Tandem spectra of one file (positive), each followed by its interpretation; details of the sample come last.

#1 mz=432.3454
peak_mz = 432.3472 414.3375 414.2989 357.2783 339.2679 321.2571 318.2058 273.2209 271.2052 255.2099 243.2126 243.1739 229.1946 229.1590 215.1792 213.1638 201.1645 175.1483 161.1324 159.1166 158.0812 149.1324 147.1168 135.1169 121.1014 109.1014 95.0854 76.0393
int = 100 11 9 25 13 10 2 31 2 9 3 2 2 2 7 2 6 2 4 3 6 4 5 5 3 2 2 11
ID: Ion C27H46NO3+, likely [M+H]+ of C27H45NO3; structure open. Likely class: Steroids and steroid derivatives. Observed at 315 s.
Peak formulas, by exact mass: 432.3472 C27H46NO3+ precursor; 414.3375 C27H44NO2+ (H2O lost); 357.2783 C24H37O2+ (C3H9NO lost); 339.2679 C24H35O+ (C3H11NO2 lost); 321.2571 C24H33+ (C3H13NO3 lost); 318.2058 C19H28NO3+ (C8H18 lost); 273.2209 C19H29O+ (C8H17NO2 lost); 271.2052 C19H27O+ (C8H19NO2 lost); 255.2099 C19H27+ (C8H19NO3 lost); 243.1739 C17H23O+ (C10H23NO2 lost); 229.1946 C17H25+; 229.1590 C16H21O+; 215.1792 C16H23+; 213.1638 C16H21+; 201.1645 C15H21+; 175.1483 C13H19+; 161.1324 C12H17+; 159.1166 C12H15+; 158.0812 C7H12NO3+; 149.1324 C11H17+; 147.1168 C11H15+; 135.1169 C10H15+; 121.1014 C9H13+; 109.1014 C8H13+; 95.0854 C7H11+; 76.0393 C2H6NO2+

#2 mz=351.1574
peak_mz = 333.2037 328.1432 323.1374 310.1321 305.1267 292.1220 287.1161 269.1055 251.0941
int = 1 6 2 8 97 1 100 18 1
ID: Unknown. Observed at 302 s.

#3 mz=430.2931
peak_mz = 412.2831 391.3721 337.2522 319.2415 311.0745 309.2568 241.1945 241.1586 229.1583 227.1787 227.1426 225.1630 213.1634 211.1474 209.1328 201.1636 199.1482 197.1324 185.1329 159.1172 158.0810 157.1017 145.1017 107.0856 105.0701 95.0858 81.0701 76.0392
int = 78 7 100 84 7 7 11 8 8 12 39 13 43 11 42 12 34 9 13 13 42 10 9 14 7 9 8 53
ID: Level 2: glycocholic acid | C26H43NO6 | [M+H-2H2O]+ | CC(CCC(=O)NCC(=O)O)C1CCC2C3C(O)CC4CC(O)CCC4(C)C3CC(O)C12C. Compound class: Steroids and steroid derivatives. Observed at 303 s.
Peak formulas, by exact mass: 412.2831 C26H38NO3+ (H2O lost); 337.2522 C24H33O+ (C2H7NO3 lost); 319.2415 C24H31+ (C2H9NO4 lost); 241.1945 C18H25+ (C8H15NO4 lost); 241.1586 C17H21O+ (C9H19NO3 lost); 229.1583 C16H21O+; 227.1787 C17H23+; 227.1426 C16H19O+; 225.1630 C17H21+; 213.1634 C16H21+; 211.1474 C16H19+; 209.1328 C16H17+; 201.1636 C15H21+; 199.1482 C15H19+; 197.1324 C15H17+; 185.1329 C14H17+; 159.1172 C12H15+; 158.0810 C7H12NO3+ (piece *C(C)CCC(=O)NCC(=O)O); 157.1017 C12H13+; 145.1017 C11H13+; 107.0856 C8H11+; 105.0701 C8H9+; 95.0858 C7H11+; 81.0701 C6H9+; 76.0392 C2H6NO2+

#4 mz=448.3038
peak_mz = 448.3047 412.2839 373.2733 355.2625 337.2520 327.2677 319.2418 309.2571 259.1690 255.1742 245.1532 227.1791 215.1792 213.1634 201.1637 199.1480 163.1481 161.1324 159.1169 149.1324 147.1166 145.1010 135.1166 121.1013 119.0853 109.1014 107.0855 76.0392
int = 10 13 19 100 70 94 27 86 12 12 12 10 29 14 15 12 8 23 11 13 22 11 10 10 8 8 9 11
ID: The ion is C26H42NO5+. Likely class: Steroids and steroid derivatives. Observed at 304 s.
Peak formulas, by exact mass: 448.3047 C26H42NO5+ precursor; 412.2839 C26H38NO3+ (2 H2O lost); 373.2733 C24H37O3+ (C2H5NO2 lost); 355.2625 C24H35O2+ (C2H7NO3 lost); 337.2520 C24H33O+ (C2H9NO4 lost); 327.2677 C23H35O+ (C3H7NO4 lost); 319.2418 C24H31+ (C2H11NO5 lost); 309.2571 C23H33+ (C3H9NO5 lost); 259.1690 C17H23O2+ (C9H19NO3 lost); 255.1742 C18H23O+ (C8H19NO4 lost); 245.1532 C16H21O2+; 227.1791 C17H23+; 215.1792 C16H23+; 213.1634 C16H21+; 201.1637 C15H21+; 199.1480 C15H19+; 163.1481 C12H19+; 161.1324 C12H17+; 159.1169 C12H15+; 149.1324 C11H17+; 147.1166 C11H15+; 145.1010 C11H13+; 135.1166 C10H15+; 121.1013 C9H13+; 119.0853 C9H11+; 109.1014 C8H13+; 107.0855 C8H11+; 76.0392 C2H6NO2+

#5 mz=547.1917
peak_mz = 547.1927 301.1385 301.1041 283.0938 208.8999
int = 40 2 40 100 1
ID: The ion is C29H32NaO9+. Observed at 315 s.
Peak formulas, by exact mass: 547.1927 C29H32NaO9+ precursor; 301.1041 C15H18NaO5+; 283.0938 C15H16NaO4+

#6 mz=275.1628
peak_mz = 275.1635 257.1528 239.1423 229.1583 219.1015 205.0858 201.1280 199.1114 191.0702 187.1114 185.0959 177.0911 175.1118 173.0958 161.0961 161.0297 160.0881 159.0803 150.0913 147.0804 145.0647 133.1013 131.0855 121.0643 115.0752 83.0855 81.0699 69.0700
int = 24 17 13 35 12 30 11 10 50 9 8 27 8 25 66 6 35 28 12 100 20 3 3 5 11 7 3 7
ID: The ion is C17H23O3+. Observed at 305 s.
Peak formulas, by exact mass: 275.1635 C17H23O3+ precursor; 257.1528 C17H21O2+ (H2O lost); 239.1423 C17H19O+ (2 H2O lost); 229.1583 C16H21O+ (CH2O2 lost); 219.1015 C13H15O3+ (C4H8 lost); 205.0858 C12H13O3+ (C5H10 lost); 201.1280 C14H17O+ (C3H6O2 lost); 199.1114 C14H15O+ (C3H8O2 lost); 191.0702 C11H11O3+ (C6H12 lost); 187.1114 C13H15O+ (C4H8O2 lost); 185.0959 C13H13O+ (C4H10O2 lost); 177.0911 C11H13O2+ (C6H10O lost); 175.1118 C12H15O+ (C5H8O2 lost); 173.0958 C12H13O+ (C5H10O2 lost); 161.0961 C11H13O+ (C6H10O2 lost); 160.0881 C11H12O+•; 159.0803 C11H11O+ (C6H12O2 lost); 147.0804 C10H11O+ (C7H12O2 lost); 145.0647 C10H9O+ (C7H14O2 lost); 121.0643 C8H9O+ (C9H14O2 lost); 115.0752 C6H11O2+ (C11H12O lost); 83.0855 C6H11+ (C11H12O3 lost); 69.0700 C5H9+

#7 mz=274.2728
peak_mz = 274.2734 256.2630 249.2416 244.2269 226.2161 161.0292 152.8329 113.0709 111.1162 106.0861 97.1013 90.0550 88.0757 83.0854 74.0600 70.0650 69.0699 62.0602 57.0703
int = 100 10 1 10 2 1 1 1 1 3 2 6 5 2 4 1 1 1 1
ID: Ion C16H36NO2+, likely [M+H]+ of C16H35NO2; structure open. Likely class: Organonitrogen compounds. Observed at 311 s.
Peak formulas, by exact mass: 274.2734 C16H36NO2+ precursor; 256.2630 C16H34NO+ (H2O lost); 244.2269 C14H30NO2+ (C2H6 lost); 226.2161 C14H28NO+ (C2H8O lost); 111.1162 C8H15+ (C8H21NO2 lost); 106.0861 C4H12NO2+ (C12H24 lost); 97.1013 C7H13+ (C9H23NO2 lost); 90.0550 C3H8NO2+ (C13H28 lost); 88.0757 C4H10NO+ (C12H26O lost); 83.0854 C6H11+ (C10H25NO2 lost); 74.0600 C3H8NO+; 70.0650 C4H8N+; 69.0699 C5H9+; 62.0602 C2H8NO+; 57.0703 C4H9+
Possible structures (probability): Lauryldiethanolamine, CCCCCCCCCCCCN(CCO)CCO as [M+H]+: 30%; Palmitic acid, CCCCCCCCCCCCCCCC(=O)O as [M+NH4]+: 8%; something else: 62%

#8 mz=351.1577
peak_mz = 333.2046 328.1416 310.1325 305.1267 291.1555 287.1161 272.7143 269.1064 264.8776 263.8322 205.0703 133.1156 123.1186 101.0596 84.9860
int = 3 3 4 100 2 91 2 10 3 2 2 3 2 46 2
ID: Unassigned. Observed at 308 s.

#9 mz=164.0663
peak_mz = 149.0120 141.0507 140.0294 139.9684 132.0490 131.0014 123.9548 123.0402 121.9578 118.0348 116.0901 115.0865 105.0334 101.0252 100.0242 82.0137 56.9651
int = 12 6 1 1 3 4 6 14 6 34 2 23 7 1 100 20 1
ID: Not annotated. Observed at 310 s.

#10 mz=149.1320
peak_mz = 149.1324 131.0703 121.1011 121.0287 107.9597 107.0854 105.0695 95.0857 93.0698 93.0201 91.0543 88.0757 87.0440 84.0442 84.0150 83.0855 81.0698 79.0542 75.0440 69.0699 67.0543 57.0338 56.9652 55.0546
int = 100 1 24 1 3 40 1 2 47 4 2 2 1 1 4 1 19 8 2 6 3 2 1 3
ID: The ion is C11H17+. Possibly formed in the source. Observed at 303 s.
Peak formulas, by exact mass: 149.1324 C11H17+ precursor; 121.1011 C9H13+ (C2H4 lost); 107.0854 C8H11+ (C3H6 lost); 95.0857 C7H11+ (C4H6 lost); 93.0698 C7H9+ (C4H8 lost); 91.0543 C7H7+ (C4H10 lost); 81.0698 C6H9+ (C5H8 lost); 79.0542 C6H7+ (C5H10 lost); 69.0699 C5H9+ (C6H8 lost); 67.0543 C5H7+ (C6H10 lost); 55.0546 C4H7+ (C7H10 lost)

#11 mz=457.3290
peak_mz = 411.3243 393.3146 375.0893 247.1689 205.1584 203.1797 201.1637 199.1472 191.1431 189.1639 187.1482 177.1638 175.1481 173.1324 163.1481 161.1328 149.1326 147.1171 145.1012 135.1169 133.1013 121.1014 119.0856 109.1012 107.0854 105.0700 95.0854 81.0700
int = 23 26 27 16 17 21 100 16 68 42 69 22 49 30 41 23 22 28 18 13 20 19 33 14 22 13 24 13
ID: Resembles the [M+H-H2O]+ spectrum of arjunic acid (CC1(C)CCC2(C(=O)O)CCC3(C)C(=CCC4C5(C)CC(O)C(O)C(C)(C)C5CCC43C)C2C1O, m/z 471.3469); the precursor differs by -CH2. Ion formula C29H45O4+. Treat the relationship as a lead only. Observed at 306 s.
Peak formulas, by exact mass: 411.3243 C28H43O2+ (CH2O2 lost); 393.3146 C28H41O+ (CH2O2 + H2O lost); 247.1689 C16H23O2+; 205.1584 C14H21O+; 203.1797 C15H23+; 201.1637 C15H21+; 199.1472 C15H19+; 191.1431 C13H19O+; 189.1639 C14H21+; 187.1482 C14H19+; 177.1638 C13H21+; 175.1481 C13H19+; 173.1324 C13H17+; 163.1481 C12H19+; 161.1328 C12H17+; 149.1326 C11H17+; 147.1171 C11H15+; 145.1012 C11H13+; 135.1169 C10H15+; 133.1013 C10H13+; 121.1014 C9H13+; 119.0856 C9H11+; 109.1012 C8H13+; 107.0854 C8H11+; 105.0700 C8H9+; 95.0854 C7H11+; 81.0700 C6H9+

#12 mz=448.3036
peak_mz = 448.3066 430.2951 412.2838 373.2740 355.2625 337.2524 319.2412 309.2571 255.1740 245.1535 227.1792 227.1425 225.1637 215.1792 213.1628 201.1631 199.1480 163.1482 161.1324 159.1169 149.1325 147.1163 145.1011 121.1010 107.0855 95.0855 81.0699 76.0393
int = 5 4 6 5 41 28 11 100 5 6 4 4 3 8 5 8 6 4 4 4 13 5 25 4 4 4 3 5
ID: The ion is C26H42NO5+. Likely class: Steroids and steroid derivatives. Observed at 325 s.
Peak formulas, by exact mass: 448.3066 C26H42NO5+ precursor; 412.2838 C26H38NO3+ (2 H2O lost); 373.2740 C24H37O3+ (C2H5NO2 lost); 355.2625 C24H35O2+ (C2H7NO3 lost); 337.2524 C24H33O+ (C2H9NO4 lost); 319.2412 C24H31+ (C2H11NO5 lost); 309.2571 C23H33+ (C3H9NO5 lost); 255.1740 C18H23O+ (C8H19NO4 lost); 245.1535 C16H21O2+; 227.1792 C17H23+; 215.1792 C16H23+; 213.1628 C16H21+; 201.1631 C15H21+; 199.1480 C15H19+; 149.1325 C11H17+; 147.1163 C11H15+; 145.1011 C11H13+; 121.1010 C9H13+; 107.0855 C8H11+; 76.0393 C2H6NO2+

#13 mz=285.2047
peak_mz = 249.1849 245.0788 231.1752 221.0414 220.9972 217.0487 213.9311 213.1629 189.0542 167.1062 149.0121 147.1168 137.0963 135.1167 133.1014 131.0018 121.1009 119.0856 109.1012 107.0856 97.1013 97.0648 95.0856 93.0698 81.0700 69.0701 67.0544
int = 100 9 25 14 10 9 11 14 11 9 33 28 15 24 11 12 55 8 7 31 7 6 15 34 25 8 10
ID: The ion is C16H29O4+. Observed at 299 s.
Peak formulas, by exact mass: 249.1849 C16H25O2+ (2 H2O lost); 231.1752 C16H23O+ (3 H2O lost); 213.1629 C16H21+ (H8O4 lost); 167.1062 C10H15O2+ (C6H14O2 lost); 147.1168 C11H15+ (C5H14O4 lost); 137.0963 C9H13O+ (C7H16O3 lost); 135.1167 C10H15+ (C6H14O4 lost); 133.1014 C10H13+ (C6H16O4 lost); 121.1009 C9H13+ (C7H16O4 lost); 119.0856 C9H11+ (C7H18O4 lost); 109.1012 C8H13+ (C8H16O4 lost); 107.0856 C8H11+ (C8H18O4 lost); 97.1013 C7H13+ (C9H16O4 lost); 97.0648 C6H9O+ (C10H20O3 lost); 95.0856 C7H11+ (C9H18O4 lost); 93.0698 C7H9+ (C9H20O4 lost); 81.0700 C6H9+; 69.0701 C5H9+; 67.0544 C5H7+

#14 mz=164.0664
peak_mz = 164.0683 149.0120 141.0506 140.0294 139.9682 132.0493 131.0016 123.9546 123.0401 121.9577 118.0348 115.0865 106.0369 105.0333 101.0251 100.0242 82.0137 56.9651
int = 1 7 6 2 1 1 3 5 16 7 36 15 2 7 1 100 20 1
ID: Unassigned. Observed at 304 s.

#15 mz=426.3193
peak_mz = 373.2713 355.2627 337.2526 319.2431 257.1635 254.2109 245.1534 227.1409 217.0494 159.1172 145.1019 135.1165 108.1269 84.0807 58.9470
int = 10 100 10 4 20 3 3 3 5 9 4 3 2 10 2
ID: The ion is C24H44NO5+. Likely class: Steroids and steroid derivatives. Observed at 340 s.
Peak formulas, by exact mass: 355.2627 C24H35O2+ (H9NO3 lost); 337.2526 C24H33O+ (H11NO4 lost); 159.1172 C12H15+

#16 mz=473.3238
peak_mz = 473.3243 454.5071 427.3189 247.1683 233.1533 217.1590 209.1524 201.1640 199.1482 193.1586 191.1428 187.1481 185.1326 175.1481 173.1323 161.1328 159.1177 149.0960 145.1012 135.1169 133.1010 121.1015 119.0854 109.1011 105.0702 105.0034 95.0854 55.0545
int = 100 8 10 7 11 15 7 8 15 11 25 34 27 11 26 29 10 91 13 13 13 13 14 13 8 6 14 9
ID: The ion is C29H45O5+. Observed at 322 s.
Peak formulas, by exact mass: 473.3243 C29H45O5+ precursor; 427.3189 C28H43O3+ (CH2O2 lost); 247.1683 C16H23O2+; 233.1533 C15H21O2+; 217.1590 C15H21O+; 201.1640 C15H21+; 199.1482 C15H19+; 193.1586 C13H21O+; 191.1428 C13H19O+; 187.1481 C14H19+; 185.1326 C14H17+; 175.1481 C13H19+; 173.1323 C13H17+; 161.1328 C12H17+; 159.1177 C12H15+; 149.0960 C10H13O+; 145.1012 C11H13+; 135.1169 C10H15+; 133.1010 C10H13+; 121.1015 C9H13+; 119.0854 C9H11+; 109.1011 C8H13+; 105.0702 C8H9+; 95.0854 C7H11+; 55.0545 C4H7+

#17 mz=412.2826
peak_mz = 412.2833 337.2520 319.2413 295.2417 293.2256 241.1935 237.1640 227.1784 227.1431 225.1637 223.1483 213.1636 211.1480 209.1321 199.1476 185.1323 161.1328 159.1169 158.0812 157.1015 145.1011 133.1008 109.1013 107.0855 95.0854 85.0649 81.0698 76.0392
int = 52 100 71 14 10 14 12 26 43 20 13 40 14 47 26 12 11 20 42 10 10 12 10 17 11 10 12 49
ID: The ion is C26H38NO3+. Likely class: Steroids and steroid derivatives. Possibly formed in the source. Observed at 301 s.
Peak formulas, by exact mass: 412.2833 C26H38NO3+ precursor; 337.2520 C24H33O+ (C2H5NO2 lost); 319.2413 C24H31+ (C2H7NO3 lost); 295.2417 C22H31+ (C4H7NO3 lost); 293.2256 C22H29+ (C4H9NO3 lost); 237.1640 C18H21+ (C8H17NO3 lost); 227.1784 C17H23+ (C9H15NO3 lost); 227.1431 C16H19O+ (C10H19NO2 lost); 225.1637 C17H21+ (C9H17NO3 lost); 223.1483 C17H19+ (C9H19NO3 lost); 213.1636 C16H21+ (C10H17NO3 lost); 211.1480 C16H19+; 209.1321 C16H17+; 199.1476 C15H19+; 185.1323 C14H17+; 161.1328 C12H17+; 159.1169 C12H15+; 158.0812 C7H12NO3+; 157.1015 C12H13+; 145.1011 C11H13+; 133.1008 C10H13+; 109.1013 C8H13+; 107.0855 C8H11+; 95.0854 C7H11+; 85.0649 C5H9O+; 81.0698 C6H9+; 76.0392 C2H6NO2+

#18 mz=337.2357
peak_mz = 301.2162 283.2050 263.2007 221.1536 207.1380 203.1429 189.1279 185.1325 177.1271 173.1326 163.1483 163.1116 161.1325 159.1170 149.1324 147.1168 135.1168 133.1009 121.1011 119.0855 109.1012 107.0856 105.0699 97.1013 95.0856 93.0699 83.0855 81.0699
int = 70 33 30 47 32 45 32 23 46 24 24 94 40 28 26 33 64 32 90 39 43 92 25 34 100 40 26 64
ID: The ion is C20H33O4+. Observed at 332 s.
Peak formulas, by exact mass: 301.2162 C20H29O2+ (2 H2O lost); 283.2050 C20H27O+ (3 H2O lost); 263.2007 C17H27O2+ (C3H6O2 lost); 221.1536 C14H21O2+ (C6H12O2 lost); 207.1380 C13H19O2+ (C7H14O2 lost); 203.1429 C14H19O+ (C6H14O3 lost); 189.1279 C13H17O+ (C7H16O3 lost); 185.1325 C14H17+ (C6H16O4 lost); 177.1271 C12H17O+ (C8H16O3 lost); 173.1326 C13H17+ (C7H16O4 lost); 163.1483 C12H19+ (C8H14O4 lost); 163.1116 C11H15O+ (C9H18O3 lost); 161.1325 C12H17+ (C8H16O4 lost); 159.1170 C12H15+ (C8H18O4 lost); 149.1324 C11H17+ (C9H16O4 lost); 147.1168 C11H15+ (C9H18O4 lost); 135.1168 C10H15+; 133.1009 C10H13+; 121.1011 C9H13+; 119.0855 C9H11+; 109.1012 C8H13+; 107.0856 C8H11+; 105.0699 C8H9+; 97.1013 C7H13+; 95.0856 C7H11+; 93.0699 C7H9+; 83.0855 C6H11+; 81.0699 C6H9+

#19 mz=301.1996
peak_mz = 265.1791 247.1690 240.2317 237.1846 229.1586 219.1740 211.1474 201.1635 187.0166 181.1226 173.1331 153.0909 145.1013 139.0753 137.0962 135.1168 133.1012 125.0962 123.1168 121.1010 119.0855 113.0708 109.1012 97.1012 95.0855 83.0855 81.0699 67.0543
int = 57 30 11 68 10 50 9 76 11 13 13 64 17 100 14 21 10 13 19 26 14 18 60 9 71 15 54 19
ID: Ion C16H29O5+, likely [M+H]+ of C16H28O5; structure open. Observed at 309 s.
Peak formulas, by exact mass: 265.1791 C16H25O3+ (2 H2O lost); 247.1690 C16H23O2+ (3 H2O lost); 237.1846 C15H25O2+ (CH2O2 + H2O lost); 229.1586 C16H21O+ (H8O4 lost); 219.1740 C15H23O+ (CH6O4 lost); 211.1474 C16H19+ (H10O5 lost); 201.1635 C15H21+ (CH8O5 lost); 181.1226 C11H17O2+ (C5H12O3 lost); 173.1331 C13H17+ (C3H12O5 lost); 153.0909 C9H13O2+ (C7H16O3 lost); 145.1013 C11H13+ (C5H16O5 lost); 139.0753 C8H11O2+ (C8H18O3 lost); 137.0962 C9H13O+ (C7H16O4 lost); 135.1168 C10H15+ (C6H14O5 lost); 133.1012 C10H13+ (C6H16O5 lost); 125.0962 C8H13O+ (C8H16O4 lost); 123.1168 C9H15+ (C7H14O5 lost); 121.1010 C9H13+ (C7H16O5 lost); 119.0855 C9H11+ (C7H18O5 lost); 109.1012 C8H13+ (C8H16O5 lost); 97.1012 C7H13+; 95.0855 C7H11+; 83.0855 C6H11+; 81.0699 C6H9+; 67.0543 C5H7+
Possible structures for C16H28O5 [M+H]+ (probability): O=C(O)CCCCCCCC(=O)CCCCCCC(=O)O (in silico): 11%; something else: 89%

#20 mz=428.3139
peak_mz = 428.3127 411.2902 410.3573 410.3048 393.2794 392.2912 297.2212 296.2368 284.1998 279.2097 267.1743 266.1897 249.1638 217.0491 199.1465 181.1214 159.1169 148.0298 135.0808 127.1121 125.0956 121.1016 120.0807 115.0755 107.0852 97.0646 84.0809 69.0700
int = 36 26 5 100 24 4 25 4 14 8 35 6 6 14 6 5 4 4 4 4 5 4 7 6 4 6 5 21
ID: The ion is C27H42NO3+. Observed at 332 s.
Peak formulas, by exact mass: 428.3127 C27H42NO3+ precursor; 411.2902 C27H39O3+ (NH3 lost); 410.3048 C27H40NO2+ (H2O lost); 393.2794 C27H37O2+ (H2O + NH3 lost); 297.2212 C21H29O+ (C6H13NO2 lost); 296.2368 C21H30N+ (C6H12O3 lost); 284.1998 C19H26NO+ (C8H16O2 lost); 279.2097 C21H27+ (C6H15NO3 lost); 267.1743 C19H23O+ (C8H19NO2 lost); 266.1897 C19H24N+ (C8H18O3 lost); 181.1214 C11H17O2+; 159.1169 C12H15+; 135.0808 C9H11O+; 127.1121 C8H15O+; 125.0956 C8H13O+; 120.0807 C8H10N+; 115.0755 C6H11O2+; 97.0646 C6H9O+; 84.0809 C5H10N+; 69.0700 C5H9+

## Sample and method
Organism: Pan troglodytes
MS platform: Q Exactive
Extract: 50% methanol
Material: feces
Method: LC-MS/MS, Q Exactive, DDA
Project: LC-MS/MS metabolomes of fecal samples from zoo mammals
Keywords: Feces
